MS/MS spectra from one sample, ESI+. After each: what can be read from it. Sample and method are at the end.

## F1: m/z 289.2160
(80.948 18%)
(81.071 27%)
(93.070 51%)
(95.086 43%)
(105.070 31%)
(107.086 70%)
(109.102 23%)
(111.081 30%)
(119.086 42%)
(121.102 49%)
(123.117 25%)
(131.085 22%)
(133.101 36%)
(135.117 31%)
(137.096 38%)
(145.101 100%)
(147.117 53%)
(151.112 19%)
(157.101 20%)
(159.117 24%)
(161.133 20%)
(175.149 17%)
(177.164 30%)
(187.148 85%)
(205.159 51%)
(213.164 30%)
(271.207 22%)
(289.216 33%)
Ion formula C19H29O2+; adduct and structure open. Elutes at 50 s.
Fragment ions: 289.216 = C19H29O2+ precursor | 271.207 = C19H27O+ (H2O lost) | 213.164 = C16H21+ (C3H8O2 lost) | 205.159 = C14H21O+ (C5H8O lost) | 187.148 = C14H19+ (C5H10O2 lost) | 177.164 = C13H21+ (C6H8O2 lost) | 175.149 = C13H19+ (C6H10O2 lost) | 161.133 = C12H17+ (C7H12O2 lost) | 159.117 = C12H15+ (C7H14O2 lost) | 157.101 = C12H13+ (C7H16O2 lost) | 151.112 = C10H15O+ (C9H14O lost) | 147.117 = C11H15+ (C8H14O2 lost) | 145.101 = C11H13+ (C8H16O2 lost) | 137.096 = C9H13O+ (C10H16O lost) | 135.117 = C10H15+ (C9H14O2 lost) | 133.101 = C10H13+ (C9H16O2 lost) | 131.085 = C10H11+ (C9H18O2 lost) | 123.117 = C9H15+ (C10H14O2 lost) | 121.102 = C9H13+ (C10H16O2 lost) | 119.086 = C9H11+ (C10H18O2 lost) | 111.081 = C7H11O+ (C12H18O lost) | 109.102 = C8H13+ (C11H16O2 lost) | 107.086 = C8H11+ (C11H18O2 lost) | 105.070 = C8H9+ (C11H20O2 lost) | 95.086 = C7H11+ (C12H18O2 lost) | 93.070 = C7H9+ (C12H20O2 lost) | 81.071 = C6H9+

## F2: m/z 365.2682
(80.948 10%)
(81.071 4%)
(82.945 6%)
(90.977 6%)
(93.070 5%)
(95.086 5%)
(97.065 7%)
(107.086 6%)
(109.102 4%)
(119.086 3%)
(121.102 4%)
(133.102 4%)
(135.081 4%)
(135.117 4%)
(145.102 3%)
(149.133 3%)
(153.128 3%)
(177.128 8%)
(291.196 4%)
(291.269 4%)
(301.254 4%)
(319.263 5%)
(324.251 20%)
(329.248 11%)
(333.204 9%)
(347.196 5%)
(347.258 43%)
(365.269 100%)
Ion formula C22H37O4+; adduct and structure open. Elutes at 50 s.
Fragment ions: 365.269 = C22H37O4+ precursor | 347.258 = C22H35O3+ (H2O lost) | 329.248 = C22H33O2+ (2 H2O lost) | 319.263 = C21H35O2+ (CH2O2 lost) | 301.254 = C21H33O+ (CH2O2 + H2O lost) | 291.269 = C20H35O+ (C2H2O3 lost) | 291.196 = C18H27O3+ (C4H10O lost) | 177.128 = C12H17O+ (C10H20O3 lost) | 153.128 = C10H17O+ | 149.133 = C11H17+ | 145.102 = C11H13+ | 135.117 = C10H15+ | 135.081 = C9H11O+ | 133.102 = C10H13+ | 121.102 = C9H13+ | 119.086 = C9H11+ | 109.102 = C8H13+ | 107.086 = C8H11+ | 97.065 = C6H9O+ | 95.086 = C7H11+ | 93.070 = C7H9+ | 81.071 = C6H9+

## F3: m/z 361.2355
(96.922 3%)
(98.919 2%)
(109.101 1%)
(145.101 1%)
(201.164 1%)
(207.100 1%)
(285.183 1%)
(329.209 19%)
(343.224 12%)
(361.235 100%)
Likely formula C20H34O4 ([M+Na]+, ion C20H34NaO4+). Elutes at 51 s.
Fragment ions: 361.235 = C20H34NaO4+ precursor | 343.224 = C20H32NaO3+ (H2O lost) | 329.209 = C19H30NaO3+ (CH4O lost) | 207.100 = C10H16NaO3+ (C10H18O lost)

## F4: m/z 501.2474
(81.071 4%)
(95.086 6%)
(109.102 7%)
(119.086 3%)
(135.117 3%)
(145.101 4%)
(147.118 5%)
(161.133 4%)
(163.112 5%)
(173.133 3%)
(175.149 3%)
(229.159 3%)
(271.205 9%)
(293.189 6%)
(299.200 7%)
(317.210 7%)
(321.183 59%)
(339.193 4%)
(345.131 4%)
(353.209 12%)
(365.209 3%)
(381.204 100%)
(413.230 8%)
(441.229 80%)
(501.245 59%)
Likely formula C26H38O8 ([M+Na]+, ion C26H38NaO8+). Elutes at 53 s.
Fragment ions: 501.245 = C26H38NaO8+ precursor | 441.229 = C26H33O6+ (H5NaO2 lost) | 413.230 = C23H34NaO5+ (C3H4O3 lost) | 381.204 = C22H30NaO4+ (C4H8O4 lost) | 353.209 = C21H30NaO3+ (C5H8O5 lost) | 345.131 = C17H22NaO6+ (C9H16O2 lost) | 339.193 = C20H28NaO3+ (C6H10O5 lost) | 321.183 = C20H26NaO2+ (C6H12O6 lost) | 317.210 = C18H30NaO3+ (C8H8O5 lost) | 299.200 = C18H28NaO2+ | 293.189 = C19H26NaO+ | 163.112 = C11H15O+ | 161.133 = C12H17+ | 147.118 = C11H15+ | 109.102 = C8H13+ | 95.086 = C7H11+

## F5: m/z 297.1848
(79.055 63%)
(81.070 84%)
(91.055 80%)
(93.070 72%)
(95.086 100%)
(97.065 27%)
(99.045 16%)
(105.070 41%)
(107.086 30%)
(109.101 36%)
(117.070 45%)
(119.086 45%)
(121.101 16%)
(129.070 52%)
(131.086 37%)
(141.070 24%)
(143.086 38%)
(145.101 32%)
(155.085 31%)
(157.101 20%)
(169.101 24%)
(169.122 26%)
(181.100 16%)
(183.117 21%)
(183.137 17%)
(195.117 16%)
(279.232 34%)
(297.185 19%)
Ion formula C20H25O2+; adduct and structure open. Elutes at 53 s.
Fragment ions: 297.185 = C20H25O2+ precursor | 195.117 = C15H15+ (C5H10O2 lost) | 183.117 = C14H15+ (C6H10O2 lost) | 169.122 = C10H17O2+ (C10H8 lost) | 169.101 = C13H13+ (C7H12O2 lost) | 157.101 = C12H13+ (C8H12O2 lost) | 155.085 = C12H11+ (C8H14O2 lost) | 145.101 = C11H13+ (C9H12O2 lost) | 143.086 = C11H11+ (C9H14O2 lost) | 141.070 = C11H9+ (C9H16O2 lost) | 131.086 = C10H11+ (C10H14O2 lost) | 129.070 = C10H9+ (C10H16O2 lost) | 121.101 = C9H13+ (C11H12O2 lost) | 119.086 = C9H11+ (C11H14O2 lost) | 117.070 = C9H9+ (C11H16O2 lost) | 109.101 = C8H13+ (C12H12O2 lost) | 107.086 = C8H11+ (C12H14O2 lost) | 105.070 = C8H9+ (C12H16O2 lost) | 99.045 = C5H7O2+ (C15H18 lost) | 97.065 = C6H9O+ | 95.086 = C7H11+ | 93.070 = C7H9+ | 91.055 = C7H7+ | 81.070 = C6H9+ | 79.055 = C6H7+

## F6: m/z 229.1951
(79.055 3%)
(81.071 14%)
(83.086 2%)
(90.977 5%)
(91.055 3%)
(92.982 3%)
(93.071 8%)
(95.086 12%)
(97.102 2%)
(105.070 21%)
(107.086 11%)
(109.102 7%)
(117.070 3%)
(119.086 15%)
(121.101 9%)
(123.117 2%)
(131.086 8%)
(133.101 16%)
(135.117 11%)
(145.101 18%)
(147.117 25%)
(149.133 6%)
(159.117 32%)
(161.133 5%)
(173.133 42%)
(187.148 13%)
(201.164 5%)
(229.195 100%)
Ion formula C17H25+; adduct and structure open. Elutes at 55 s.
Fragment ions: 229.195 = C17H25+ precursor | 201.164 = C15H21+ (C2H4 lost) | 187.148 = C14H19+ (C3H6 lost) | 173.133 = C13H17+ (C4H8 lost) | 161.133 = C12H17+ (C5H8 lost) | 159.117 = C12H15+ (C5H10 lost) | 149.133 = C11H17+ (C6H8 lost) | 147.117 = C11H15+ (C6H10 lost) | 145.101 = C11H13+ (C6H12 lost) | 135.117 = C10H15+ (C7H10 lost) | 133.101 = C10H13+ (C7H12 lost) | 131.086 = C10H11+ (C7H14 lost) | 123.117 = C9H15+ (C8H10 lost) | 121.101 = C9H13+ (C8H12 lost) | 119.086 = C9H11+ (C8H14 lost) | 117.070 = C9H9+ (C8H16 lost) | 109.102 = C8H13+ (C9H12 lost) | 107.086 = C8H11+ (C9H14 lost) | 105.070 = C8H9+ (C9H16 lost) | 97.102 = C7H13+ (C10H12 lost) | 95.086 = C7H11+ (C10H14 lost) | 93.071 = C7H9+ (C10H16 lost) | 91.055 = C7H7+ (C10H18 lost) | 83.086 = C6H11+ (C11H14 lost) | 81.071 = C6H9+ (C11H16 lost) | 79.055 = C6H7+ (C11H18 lost)

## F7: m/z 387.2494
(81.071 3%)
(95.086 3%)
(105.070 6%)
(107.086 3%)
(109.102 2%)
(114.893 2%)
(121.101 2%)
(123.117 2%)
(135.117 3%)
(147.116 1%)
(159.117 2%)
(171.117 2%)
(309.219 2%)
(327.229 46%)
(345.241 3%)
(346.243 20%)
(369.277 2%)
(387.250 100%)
Likely formula C22H36O4 ([M+Na]+, ion C22H36NaO4+). Elutes at 58 s.
Fragment ions: 387.250 = C22H36NaO4+ precursor | 345.241 = C20H34NaO3+ (C2H2O lost) | 327.229 = C20H32NaO2+ (C2H4O2 lost) | 309.219 = C20H30NaO+ (C2H6O3 lost) | 135.117 = C10H15+ | 123.117 = C9H15+ | 121.101 = C9H13+ | 109.102 = C8H13+ | 107.086 = C8H11+ | 105.070 = C8H9+ | 95.086 = C7H11+ | 81.071 = C6H9+

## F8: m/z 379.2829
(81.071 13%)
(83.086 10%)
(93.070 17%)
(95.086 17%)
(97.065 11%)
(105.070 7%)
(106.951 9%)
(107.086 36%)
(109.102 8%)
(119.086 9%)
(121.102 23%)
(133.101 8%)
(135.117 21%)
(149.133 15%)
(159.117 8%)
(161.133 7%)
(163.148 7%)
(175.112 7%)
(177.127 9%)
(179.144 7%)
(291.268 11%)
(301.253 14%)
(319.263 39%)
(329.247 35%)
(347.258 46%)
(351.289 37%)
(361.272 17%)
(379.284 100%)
Best ion formula, uncertain: C23H39O4+. Elutes at 63 s.
Fragment ions: 379.284 = C23H39O4+ precursor | 351.289 = C22H39O3+ (CO lost) | 347.258 = C22H35O3+ (CH4O lost) | 329.247 = C22H33O2+ (CH6O2 lost) | 319.263 = C21H35O2+ (C2H4O2 lost) | 301.253 = C21H33O+ (C2H6O3 lost) | 291.268 = C20H35O+ (C3H4O3 lost) | 179.144 = C12H19O+ | 177.127 = C12H17O+ | 175.112 = C12H15O+ | 163.148 = C12H19+ | 161.133 = C12H17+ | 159.117 = C12H15+ | 149.133 = C11H17+ | 135.117 = C10H15+ | 133.101 = C10H13+ | 121.102 = C9H13+ | 119.086 = C9H11+ | 109.102 = C8H13+ | 107.086 = C8H11+ | 105.070 = C8H9+ | 97.065 = C6H9O+ | 95.086 = C7H11+ | 93.070 = C7H9+ | 83.086 = C6H11+ | 81.071 = C6H9+

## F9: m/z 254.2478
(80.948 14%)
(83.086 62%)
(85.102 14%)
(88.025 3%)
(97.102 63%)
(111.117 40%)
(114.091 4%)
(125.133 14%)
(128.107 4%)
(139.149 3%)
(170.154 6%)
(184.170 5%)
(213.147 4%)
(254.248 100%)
Ion formula C16H32NO+; adduct and structure open. Elutes at 63 s.
Fragment ions: 254.248 = C16H32NO+ precursor | 184.170 = C11H22NO+ (C5H10 lost) | 170.154 = C10H20NO+ (C6H12 lost) | 139.149 = C10H19+ (C6H13NO lost) | 128.107 = C7H14NO+ (C9H18 lost) | 125.133 = C9H17+ (C7H15NO lost) | 114.091 = C6H12NO+ (C10H20 lost) | 111.117 = C8H15+ (C8H17NO lost) | 97.102 = C7H13+ (C9H19NO lost) | 85.102 = C6H13+ (C10H19NO lost) | 83.086 = C6H11+ (C10H21NO lost)

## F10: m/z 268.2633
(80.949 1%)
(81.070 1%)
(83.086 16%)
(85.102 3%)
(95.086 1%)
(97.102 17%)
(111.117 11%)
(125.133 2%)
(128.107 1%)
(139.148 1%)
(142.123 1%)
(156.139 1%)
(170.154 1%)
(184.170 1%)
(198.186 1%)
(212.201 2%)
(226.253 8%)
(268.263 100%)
Likely formula C17H33NO ([M+H]+, ion C17H34NO+). Elutes at 68 s.
Fragment ions: 268.263 = C17H34NO+ precursor | 226.253 = C15H32N+ (C2H2O lost) | 212.201 = C13H26NO+ (C4H8 lost) | 198.186 = C12H24NO+ (C5H10 lost) | 184.170 = C11H22NO+ (C6H12 lost) | 170.154 = C10H20NO+ (C7H14 lost) | 156.139 = C9H18NO+ (C8H16 lost) | 142.123 = C8H16NO+ (C9H18 lost) | 128.107 = C7H14NO+ (C10H20 lost) | 125.133 = C9H17+ (C8H17NO lost) | 111.117 = C8H15+ (C9H19NO lost) | 97.102 = C7H13+ (C10H21NO lost) | 95.086 = C7H11+ (C10H23NO lost) | 85.102 = C6H13+ (C11H21NO lost) | 83.086 = C6H11+ (C11H23NO lost) | 81.070 = C6H9+ (C11H25NO lost)
Ranked candidates for C17H33NO [M+H]+: 0.30 N-[(E)-pentadec-2-enyl]acetamide, CCCCCCCCCCCCC=CCNC(C)=O | 0.70 something else

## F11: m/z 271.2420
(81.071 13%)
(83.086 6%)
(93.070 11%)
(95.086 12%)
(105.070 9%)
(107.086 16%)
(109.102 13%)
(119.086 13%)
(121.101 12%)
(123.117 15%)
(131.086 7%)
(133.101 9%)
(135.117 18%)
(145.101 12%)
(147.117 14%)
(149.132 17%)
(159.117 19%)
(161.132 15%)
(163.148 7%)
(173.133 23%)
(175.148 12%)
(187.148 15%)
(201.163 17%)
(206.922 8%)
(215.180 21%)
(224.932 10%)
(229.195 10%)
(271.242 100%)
Ion formula C20H31+; adduct and structure open. Elutes at 69 s.
Fragment ions: 271.242 = C20H31+ precursor | 215.180 = C16H23+ (C4H8 lost) | 187.148 = C14H19+ (C6H12 lost) | 175.148 = C13H19+ (C7H12 lost) | 173.133 = C13H17+ (C7H14 lost) | 163.148 = C12H19+ (C8H12 lost) | 161.132 = C12H17+ (C8H14 lost) | 159.117 = C12H15+ (C8H16 lost) | 149.132 = C11H17+ (C9H14 lost) | 147.117 = C11H15+ (C9H16 lost) | 145.101 = C11H13+ (C9H18 lost) | 135.117 = C10H15+ (C10H16 lost) | 133.101 = C10H13+ (C10H18 lost) | 131.086 = C10H11+ (C10H20 lost) | 123.117 = C9H15+ (C11H16 lost) | 121.101 = C9H13+ (C11H18 lost) | 119.086 = C9H11+ (C11H20 lost) | 109.102 = C8H13+ (C12H18 lost) | 107.086 = C8H11+ (C12H20 lost) | 105.070 = C8H9+ (C12H22 lost) | 95.086 = C7H11+ (C13H20 lost) | 93.070 = C7H9+ (C13H22 lost) | 83.086 = C6H11+ (C14H20 lost) | 81.071 = C6H9+ (C14H22 lost)

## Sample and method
Organism: Stachytarpheta cayennensis
MS platform: Q Exactive
Material: plant
Method: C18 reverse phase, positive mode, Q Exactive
Extract: methanol-water (4:1)
Latitude and longitude as deposited: 21.65 N, 158.07 W
Project: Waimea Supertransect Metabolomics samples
